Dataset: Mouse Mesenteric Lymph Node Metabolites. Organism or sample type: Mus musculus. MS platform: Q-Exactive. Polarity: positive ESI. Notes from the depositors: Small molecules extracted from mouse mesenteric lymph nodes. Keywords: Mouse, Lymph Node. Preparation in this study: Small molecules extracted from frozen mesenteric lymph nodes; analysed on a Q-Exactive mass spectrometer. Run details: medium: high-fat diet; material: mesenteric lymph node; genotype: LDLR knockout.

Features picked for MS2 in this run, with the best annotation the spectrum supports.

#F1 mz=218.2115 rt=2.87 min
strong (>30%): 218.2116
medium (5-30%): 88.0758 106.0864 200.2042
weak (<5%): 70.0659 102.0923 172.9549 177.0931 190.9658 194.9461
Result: The ion is C12H28NO2+. Confidence 0.98.

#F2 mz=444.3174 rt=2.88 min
strong (>30%): 59.0496 [C3H7O+] 89.0598 [C4H9O2+] 103.0754 [C5H11O2+] 133.0862 [C6H13O3+]
medium (5-30%): 87.0450 [C4H7O2+] 101.0608 [C5H9O2+] 147.1018 [C7H15O3+] 177.1145 191.1279 [C9H19O4+] 205.1471
Result: Likely formula C20H42O9 ([M+NH4]+, ion C20H46NO9+). Class: Organooxygen compounds. Confidence 0.97.

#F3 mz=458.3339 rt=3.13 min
strong (>30%): 59.0496 [C3H7O+] 89.0598 [C4H9O2+] 103.0754 [C5H11O2+] 133.0877 147.1034
medium (5-30%): 57.0342 [C3H5O+] 87.0449 [C4H7O2+] 101.0604 [C5H9O2+] 161.1186 205.1463
Result: The ion is C21H48NO9+. Class: Organooxygen compounds. Confidence 0.99.

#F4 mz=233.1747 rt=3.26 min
strong (>30%): 57.0340 [C3H5O+ (loss of C9H20O3)]
medium (5-30%): 59.0496 [C3H7O+ (loss of C9H18O3)] 84.9605 88.0220 179.1088 189.0466 210.9526
weak (<5%): 57.0706 97.0656 157.1238
Result: The ion is C12H25O4+. Confidence 0.99.
Structure candidates, most likely first: C=CCOCC(C)OCC(C)OCC(C)O as [M+H]+, p=0.15 | Tetrapropylene glycol, CC(O)COC(C)COC(C)COC(C)CO as [M+H-H2O]+, p=0.05 | something else, p=0.80

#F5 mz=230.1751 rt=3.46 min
strong (>30%): 212.1647 [C12H22NO2+ (loss of H2O)]
medium (5-30%): 69.0703 [C5H9+ (loss of C7H15NO3)] 83.0856 [C6H11+ (loss of C6H13NO3)] 93.0699 [C7H9+ (loss of C5H15NO3)] 107.0857 [C8H11+ (loss of C4H13NO3)] 149.1326 [C11H17+ (loss of CH7NO3)] 166.1591 [C11H20N+ (loss of CH2O2 + H2O)] 167.1434 [C11H19O+ (loss of CH5NO2)] 184.1696 [C11H22NO+ (loss of CH2O2)] 213.1680
Result: Likely formula C12H23NO3 ([M+H]+, ion C12H24NO3+). Class: Fatty Acyls. Confidence 0.97.
Structure candidates for C12H23NO3 [M+H]+, most likely first: 12-amino-12-oxododecanoic acid, NC(=O)CCCCCCCCCCC(=O)O (in silico), p=0.21 | something else, p=0.79

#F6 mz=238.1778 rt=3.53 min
strong (>30%): 238.1776 [C12H25NNaO2+ precursor]
medium (5-30%): 123.0810 [C8H11O+ (loss of C4H14NNaO)]
weak (<5%): 52.9255 57.0706 [C4H9+ (loss of C8H16NNaO2)] 90.9774 95.0861 [C7H11+ (loss of C5H14NNaO2)] 121.1020 [C9H13+ (loss of C3H12NNaO2)] 179.9993 200.0517
Result: The ion is C12H25NNaO2+. Another ion of the same compound would help confirm this. Confidence 0.98.

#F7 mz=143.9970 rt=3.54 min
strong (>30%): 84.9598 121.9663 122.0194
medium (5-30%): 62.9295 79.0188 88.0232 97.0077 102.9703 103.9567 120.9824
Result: No confident match or formula.

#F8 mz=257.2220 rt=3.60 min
strong (>30%): 240.1957 [C14H26NO2+ (loss of NH3)]
medium (5-30%): 69.0709 [C5H9+ (loss of C9H20N2O2)] 81.0709 [C6H9+ (loss of C8H20N2O2)] 95.0855 [C7H11+ (loss of C7H18N2O2)] 121.1028 138.1296 177.1641 [C13H21+ (loss of CH8N2O2)] 194.1908 [C13H24N+ (loss of CH5NO2)] 240.1726 241.1992
Result: Likely formula C14H28N2O2 ([M+H]+, ion C14H29N2O2+). Class: Fatty Acyls. Confidence 0.78.
Structure candidates, most likely first: tetradecanediamide, NC(=O)CCCCCCCCCCCCC(N)=O as [M+H]+, p=0.44 | 13-cyanotridecanoic acid, N#CCCCCCCCCCCCCC(=O)O as [M+NH4]+, p=0.07 | something else, p=0.49

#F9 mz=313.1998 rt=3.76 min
strong (>30%): 313.1977 [C15H30NaO5+ precursor]
medium (5-30%): 85.0285 [C4H5O2+] 271.1512 [C12H24NaO5+ (loss of C3H6)]
weak (<5%): 84.9603 205.0337 216.9963 228.0348 248.9035 250.9401 266.9137
Result: Likely formula C15H30O5 ([M+Na]+, ion C15H30NaO5+). Another ion of the same compound would help confirm this. Confidence 0.92.

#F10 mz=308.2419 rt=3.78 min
strong (>30%): 57.0340 [C3H5O+] 59.0496 [C3H7O+]
medium (5-30%): 99.0815 [C6H11O+] 115.0768 117.0922 [C6H13O2+ (loss of C9H21NO3)] 157.1228 [C9H17O2+ (loss of C6H17NO3)] 291.2213
weak (<5%): 58.0375 81.0704 145.9170
Result: Likely formula C15H30O5 ([M+NH4]+, ion C15H34NO5+). Confidence 0.97.
Structure candidates for C15H30O5 [M+NH4]+, most likely first: C=CCOCC(C)OCC(C)OCC(C)OCC(C)O, p=0.44 | 2-[2-[2-(2-prop-2-enoxypropoxy)propoxy]propoxy]propan-1-ol, C=CCOC(C)COC(C)COC(C)COC(C)CO, p=0.09 | CC1COC(C)COC(C)COC(C)COC(C)CO1 (in silico), p=0.03 | something else, p=0.44

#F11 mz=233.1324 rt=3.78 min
strong (>30%): 91.0542 [C7H7+ (loss of C11H10)] 233.1324 [C18H17+ precursor]
medium (5-30%): 105.0699 [C8H9+ (loss of C10H8)] 117.0700 [C9H9+ (loss of C9H8)] 155.0856 [C12H11+ (loss of C6H6)] 191.0855 [C15H11+ (loss of C3H6)] 205.1010 [C16H13+ (loss of C2H4)] 218.1090 [C17H14+•]
weak (<5%): 92.0575 178.0800
Result: The ion is C18H17+. Confidence 1.00.
Structure candidates, most likely first: C=CC=C1c2ccccc2CCc2ccccc21 as [M+H]+, p=0.11 | OCCC=C1c2ccccc2CCc2ccccc21 as [M+H-H2O]+, p=0.03 | something else, p=0.86

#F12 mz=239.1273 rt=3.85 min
strong (>30%): 59.0496 [C3H7O+ (loss of C10H12O3)] 105.0336 [C7H5O+ (loss of C6H14O3)] 163.0755 [C10H11O2+ (loss of C3H8O2)]
medium (5-30%): 57.0342 [C3H5O+ (loss of C10H14O3)] 123.0816 [C8H11O+ (loss of C5H8O3)] 164.0800
weak (<5%): 106.0377 121.1033 199.9974 214.1429
Result: Likely formula C13H18O4 ([M+H]+, ion C13H19O4+). Confidence 0.97.
Structure candidates for C13H18O4 [M+H]+, most likely first: 2-[2-(2-methoxyethoxy)ethoxy]-1-phenylethanone, COCCOCCOCC(=O)c1ccccc1, p=0.14 | 1-(2-hydroxypropoxy)propan-2-yl benzoate, CC(O)COCC(C)OC(=O)c1ccccc1, p=0.09 | something else, p=0.77

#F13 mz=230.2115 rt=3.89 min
strong (>30%): 69.0702 [C5H9+ (loss of C8H19NO2)] 81.0701 [C6H9+ (loss of C7H19NO2)] 83.0857 [C6H11+ (loss of C7H17NO2)] 95.0856 [C7H11+ (loss of C6H17NO2)] 97.1013 [C7H13+ (loss of C6H15NO2)] 121.1013 [C9H13+ (loss of C4H15NO2)] 135.1172 [C10H15+ (loss of C3H13NO2)] 177.1640 [C13H21+ (loss of 2 H2O + NH3)] 195.1776 212.2044
Result: The ion is C13H28NO2+. Confidence 0.99.

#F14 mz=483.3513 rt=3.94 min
strong (>30%): 59.0502 [C3H7O+] 117.0928
medium (5-30%): 57.0345 [C3H5O+] 60.0534 175.1356
weak (<5%): 99.0815 [C6H11O+] 447.3533
Result: Neutral formula C24H50O9 ([M+H]+); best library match PPG (8), SMILES CC(O)COC(C)COC(C)COC(C)COC(C)COC(C)COC(C)COC(C)CO.

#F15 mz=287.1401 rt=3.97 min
strong (>30%): 175.0156 [C6H8O4P+ (loss of C8H16)]
medium (5-30%): 57.0703 [C4H9+] 90.9766 176.0193 231.0779 [C10H16O4P+ (loss of C4H8)]
weak (<5%): 174.9948 232.0842
Result: Likely formula C14H23O4P ([M+H]+, ion C14H24O4P+). Confidence 0.98.
Structure candidates for C14H23O4P [M+H]+, most likely first: (2,4-ditert-butylphenyl) dihydrogen phosphate, CC(C)(C)c1ccc(OP(=O)(O)O)c(C(C)(C)C)c1, p=0.30 | (3,5-ditert-butylphenyl) dihydrogen phosphate, CC(C)(C)c1cc(OP(=O)(O)O)cc(C(C)(C)C)c1, p=0.20 | something else, p=0.50

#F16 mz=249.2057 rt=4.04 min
strong (>30%): 59.0496 [C3H7O+ (loss of C10H22O3)]
medium (5-30%): 57.0704 [C4H9+ (loss of C9H20O4)]
weak (<5%): 60.0533 115.1120 [C7H15O+ (loss of C6H14O3)] 117.0920 173.1561
Result: Likely formula C13H28O4 ([M+H]+, ion C13H29O4+). Confidence 0.99.
Structure candidates for C13H28O4 [M+H]+, most likely first: Tri(propylene glycol) butyl ether, CCCCOCC(C)OCC(C)OCC(C)O, p=0.11 | 2-[2-(2-butoxypropoxy)propoxy]propan-1-ol, CCCCOC(C)COC(C)COC(C)CO, p=0.04 | 3-[3-(3-butoxypropoxy)propoxy]propan-1-ol, CCCCOCCCOCCCOCCCO, p=0.03 | something else, p=0.82

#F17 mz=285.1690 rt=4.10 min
strong (>30%): 57.0703 [C4H9+] 249.1482 [C15H21O3+ (loss of 2 H2O)] 267.1595 [C15H23O4+ (loss of H2O)]
medium (5-30%): 127.1135 165.0928 207.1385 [C13H19O2+ (loss of C2H6O3)] 225.1877 240.9156 250.1515 268.1658
Result: Likely formula C15H24O5 ([M+H]+, ion C15H25O5+). Confidence 0.90.
Structure candidates for C15H24O5 [M+H]+, most likely first: Dihydroartemisinin, CC1CCC2C(C)C(O)OC3OC4(C)CCC1C32OO4, p=0.14 | CC(C)(C)C1(O)CC2OCCC23COC2OCC(O)C231, p=0.03 | something else, p=0.83

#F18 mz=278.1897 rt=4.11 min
strong (>30%): 91.0542 [C7H7+ (loss of C13H17N)] 105.0699 [C8H9+ (loss of C12H15N)] 117.0699 [C9H9+ (loss of C11H15N)] 233.1324 [C18H17+ (loss of C2H7N)] 278.1897 [C20H24N+ precursor]
medium (5-30%): 149.0237 153.1275 191.0888 218.1094 [C17H14+•] 234.1397 [C18H18+•]
Result: The ion is C20H24N+. Class: Dibenzocycloheptenes. Confidence 1.00.

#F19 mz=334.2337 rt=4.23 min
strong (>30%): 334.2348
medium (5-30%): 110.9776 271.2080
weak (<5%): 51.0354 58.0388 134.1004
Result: Not annotated.

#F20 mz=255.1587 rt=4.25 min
strong (>30%): 195.1383 [C12H19O2+ (loss of C2H4O2)]
medium (5-30%): 57.0703 [C4H9+ (loss of C10H14O4)] 109.1012 [C8H13+ (loss of C6H10O4)] 139.0756 [C8H11O2+ (loss of C6H12O2)] 149.1328 [C11H17+ (loss of C3H6O4)] 151.1480 [C11H19+ (loss of C3H4O4)] 167.1432 [C11H19O+ (loss of C3H4O3)] 196.1418 232.9284 255.1583 [C14H23O4+ precursor]
Result: The ion is C14H23O4+. Confidence 0.99.

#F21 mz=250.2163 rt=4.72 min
strong (>30%): 135.1170 [C10H15+ (loss of C6H13NO)] 191.1796 [C14H23+ (loss of C2H5NO)] 208.2061 [C14H26N+ (loss of C2H2O)]
medium (5-30%): 95.0854 [C7H11+ (loss of C9H17NO)] 107.0855 [C8H11+ (loss of C8H17NO)] 121.1028 138.0915 [C8H12NO+ (loss of C8H16)] 152.1436 [C10H18N+ (loss of C6H10O)] 209.2127 250.2158 [C16H28NO+ precursor]
Result: The ion is C16H28NO+. Confidence 0.99.

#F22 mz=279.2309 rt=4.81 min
strong (>30%): 57.0708 [C4H9+] 67.0546 [C5H7+] 81.0700 [C6H9+ (loss of C12H22O2)] 95.0856 [C7H11+ (loss of C11H20O2)] 107.0858 [C8H11+ (loss of C10H20O2)] 109.1025 121.1028 123.1183 149.0254 279.2318 [C18H31O2+ precursor]
Result: The ion is C18H31O2+. Class: Fatty Acyls. May be an in-source fragment. Confidence 1.00.

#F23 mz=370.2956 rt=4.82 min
strong (>30%): 85.0285 [C4H5O2+] 370.2952 [C21H40NO4+ precursor]
medium (5-30%): 60.0812 [C3H10N+] 268.2630
weak (<5%): 69.0706 [C5H9+] 86.0327 95.0866 [C7H11+] 109.1023 [C8H13+] 191.1821 311.2270
Result: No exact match. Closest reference: CAR 12:0 ([M+H]+ 344.2795), shifted by +26.0157 (+C2H2). Likely C21H39NO4, observed as [M+H]+. Most simply C2H2 more (two carbons and a double bond), position undetermined. The formula is firmer than the structure.

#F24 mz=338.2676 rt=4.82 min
strong (>30%): 338.2673 [C18H37NNaO3+ precursor]
weak (<5%): 57.0707 [C4H9+] 69.0707 [C5H9+] 83.0863 [C6H11+] 95.0862 [C7H11+] 107.0869 109.1022 [C8H13+] 121.1022 [C9H13+] 135.1179 [C10H15+] 299.1315
Result: The ion is C18H37NNaO3+. Another ion of the same compound would help confirm this. Confidence 0.94.

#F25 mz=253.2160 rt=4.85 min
strong (>30%): 141.0913 [C8H13O2+ (loss of C8H16)]
medium (5-30%): 57.0704 [C4H9+ (loss of C12H20O2)] 69.0703 [C5H9+ (loss of C11H20O2)] 83.0856 [C6H11+ (loss of C10H18O2)] 113.0599 [C6H9O2+ (loss of C10H20)] 127.0755 [C7H11O2+ (loss of C9H18)] 135.1170 [C10H15+ (loss of C6H14O2)] 142.0947 197.1539 [C12H21O2+ (loss of C4H8)] 253.2156 [C16H29O2+ precursor]
Result: The ion is C16H29O2+. Confidence 0.99.

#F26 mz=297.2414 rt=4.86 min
strong (>30%): 67.0546 [C5H7+] 69.0703 [C5H9+] 81.0700 [C6H9+] 95.0855 [C7H11+] 107.0855 [C8H11+ (loss of C10H22O3)] 109.1014 [C8H13+ (loss of C10H20O3)] 121.1013 [C9H13+ (loss of C9H20O3)] 133.0649 [C9H9O+ (loss of C9H24O2)] 135.0807 [C9H11O+ (loss of C9H22O2)] 279.2310 [C18H31O2+ (loss of H2O)]
Result: The ion is C18H33O3+. Confidence 1.00.

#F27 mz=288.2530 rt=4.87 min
strong (>30%): 88.0757 [C4H10NO+] 95.0855 [C7H11+ (loss of C9H23NO3)] 106.0863 [C4H12NO2+ (loss of C12H22O)] 109.1013 [C8H13+ (loss of C8H21NO3)] 135.1171 [C10H15+ (loss of C6H19NO3)]
medium (5-30%): 57.0704 [C4H9+] 107.0867 [C8H11+ (loss of C8H23NO3)] 121.1013 [C9H13+ (loss of C7H21NO3)] 153.1275 [C10H17O+ (loss of C6H17NO2)] 191.1798 [C14H23+ (loss of C2H11NO3)]
Result: The ion is C16H34NO3+. Confidence 1.00.
Structure candidates for C16H33NO3 [M+H]+, most likely first: Lauryl diethanolamide, CCCCCCCCCCCC(=O)N(CCO)CCO, p=0.12 | N-(1,3-dihydroxy-2-methylpropan-2-yl)dodecanamide, CCCCCCCCCCCC(=O)NC(C)(CO)CO, p=0.03 | something else, p=0.85

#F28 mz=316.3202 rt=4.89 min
strong (>30%): 316.3206 [C19H42NO2+ precursor]
medium (5-30%): 57.0704 [C4H9+] 71.0858 [C5H11+] 85.1013 [C6H13+] 88.0757 106.0864
weak (<5%): 70.0654 102.0915 107.0899 298.3152
Result: The ion is C19H42NO2+. Confidence 1.00.

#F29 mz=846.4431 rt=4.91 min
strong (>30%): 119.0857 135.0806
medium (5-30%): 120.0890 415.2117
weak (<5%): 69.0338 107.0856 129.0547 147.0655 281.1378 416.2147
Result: Unassigned.

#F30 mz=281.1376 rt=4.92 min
strong (>30%): 69.0338 [C4H5O+] 107.0856 [C8H11+ (loss of C7H10O5)] 135.0806 [C9H11O+ (loss of C6H10O4)]
medium (5-30%): 57.0340 [C3H5O+] 83.0494 [C5H7O+ (loss of C10H14O4)] 85.0285 [C4H5O2+ (loss of C11H16O3)] 91.0389 [C3H7O3+ (loss of C12H14O2)] 111.0443 [C6H7O2+ (loss of C9H14O3)] 129.0549 [C6H9O3+ (loss of C9H12O2)] 136.0858
Result: The ion is C15H21O5+. Confidence 1.00.
Structure candidates for C15H22O6 [M+H-H2O]+, most likely first: Cc1ccc(C2OC(CO)C(O)C(C(O)CO)O2)cc1C, p=0.27 | Cc1ccc(C2OCC(O)C(C(O)C(O)CO)O2)cc1C, p=0.09 | Cc1ccc(C2OCC(O)C(C(O)C(O)CO)O2)c(C)c1, p=0.07 | something else, p=0.57

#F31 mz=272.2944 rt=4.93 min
strong (>30%): 272.2943 [C17H38NO+ precursor]
medium (5-30%): 57.0704 [C4H9+] 62.0605 [C2H8NO+] 71.0858 [C5H11+] 85.1012 [C6H13+ (loss of C11H25NO)]
weak (<5%): 84.9602 88.0765 [C4H10NO+ (loss of C13H28)] 106.0872 254.2506 256.2674
Result: Likely formula C17H37NO ([M+H]+, ion C17H38NO+). Confidence 0.98.
Structure candidates for C17H37NO [M+H]+, most likely first: CCCCCCCCCCCCCC(C)NCCO (in silico), p=0.12 | 2-pentadecoxyethanamine, CCCCCCCCCCCCCCCOCCN, p=0.10 | something else, p=0.78

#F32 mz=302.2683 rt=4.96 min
strong (>30%): 57.0704 [C4H9+] 71.0858 [C5H11+] 88.0757 [C4H10NO+] 106.0863 [C4H12NO2+ (loss of C13H24O)] 241.2162 [C15H29O2+ (loss of C2H7NO)]
medium (5-30%): 70.0655 [C4H8N+] 85.1013 [C6H13+] 102.0560 120.0657 242.2237
Result: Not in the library, but it fragments like Lauryl diethanolamide (CCCCCCCCCCCC(=O)N(CCO)CCO) offset by +14.0157 = +CH2. Ion C17H36NO3+, neutral C17H35NO3. Probably one more CH2 (methylated form or homolog); the site is not known. The scaffold is a hypothesis.

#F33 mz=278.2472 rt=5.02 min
strong (>30%): 67.0546 [C5H7+] 81.0700 [C6H9+ (loss of C12H23NO)] 93.0699 [C7H9+ (loss of C11H23NO)] 95.0855 [C7H11+ (loss of C11H21NO)] 107.0856 [C8H11+ (loss of C10H21NO)] 109.1013 [C8H13+ (loss of C10H19NO)] 121.1013 [C9H13+ (loss of C9H19NO)] 135.1170 [C10H15+ (loss of C8H17NO)] 243.2110 [C18H27+ (loss of H2O + NH3)] 261.2209 [C18H29O+ (loss of NH3)]
Result: The ion is C18H32NO+. Confidence 0.98.

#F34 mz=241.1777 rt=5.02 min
strong (>30%): 241.1772 [C12H26NaO3+ precursor]
medium (5-30%): 57.0703 [C4H9+ (loss of C8H17NaO3)] 69.0707 [C5H9+ (loss of C7H17NaO3)] 71.0858 [C5H11+ (loss of C7H15NaO3)] 85.1013 [C6H13+ (loss of C6H13NaO3)] 95.0865 [C7H11+ (loss of C5H15NaO3)] 97.1022 [C7H13+ (loss of C5H13NaO3)]
weak (<5%): 81.0705 [C6H9+ (loss of C6H17NaO3)] 83.0862 [C6H11+ (loss of C6H15NaO3)] 109.1022 [C8H13+ (loss of C4H13NaO3)]
Result: Likely formula C12H26O3 ([M+Na]+, ion C12H26NaO3+). Class: Organooxygen compounds. Another ion of the same compound would help confirm this. Confidence 0.92.

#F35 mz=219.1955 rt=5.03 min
strong (>30%): 55.0547 [C4H7+ (loss of C8H20O3)] 57.0704 [C4H9+ (loss of C8H18O3)] 89.0597 101.0962 [C6H13O+ (loss of C6H14O2)]
medium (5-30%): 83.0857 [C6H11+ (loss of C6H16O3)] 90.0630 107.0703 [C4H11O3+ (loss of C8H16)] 145.1243
weak (<5%): 59.0497 163.1330 [C8H19O3+ (loss of C4H8)]
Result: The ion is C12H27O3+. Class: Organooxygen compounds. Confidence 1.00.

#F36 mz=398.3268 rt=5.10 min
strong (>30%): 85.0285 [C4H5O2+] 398.3265 [C23H44NO4+ precursor]
medium (5-30%): 60.0812 [C3H10N+]
weak (<5%): 86.0318 144.1021 339.2526
Result: The ion is C23H44NO4+. Class: Fatty Acyls. Confidence 1.00.

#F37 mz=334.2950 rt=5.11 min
strong (>30%): 57.0704 [C4H9+] 69.0702 [C5H9+] 71.0858 [C5H11+] 81.0700 [C6H9+] 83.0856 [C6H11+] 95.0856 [C7H11+] 97.1012 [C7H13+] 263.2366 [C18H31O+ (loss of H9NO3)] 281.2467 [C18H33O2+ (loss of 2 H2O + NH3)] 299.2574 [C18H35O3+ (loss of H2O + NH3)]
Result: C18H36O4, [M+NH4]+: 9,10-Dihydroxystearic acid or an isomer (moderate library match). C(CCCC(=O)O)CCCC(O)C(O)CCCCCCCC Branching and double-bond position are not determined by this spectrum.

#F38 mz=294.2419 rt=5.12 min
strong (>30%): 71.0858 [C5H11+] 81.0700 [C6H9+] 93.0699 [C7H9+] 95.0855 [C7H11+ (loss of C11H21NO2)] 99.0805 [C6H11O+ (loss of C12H21NO)] 109.1013 [C8H13+ (loss of C10H19NO2)] 121.1012 [C9H13+ (loss of C9H19NO2)] 151.1118 [C10H15O+ (loss of C8H17NO)] 161.1324 [C12H17+ (loss of C6H15NO2)] 277.2155 [C18H29O2+ (loss of NH3)]
Result: The ion is C18H32NO2+. Confidence 0.98.
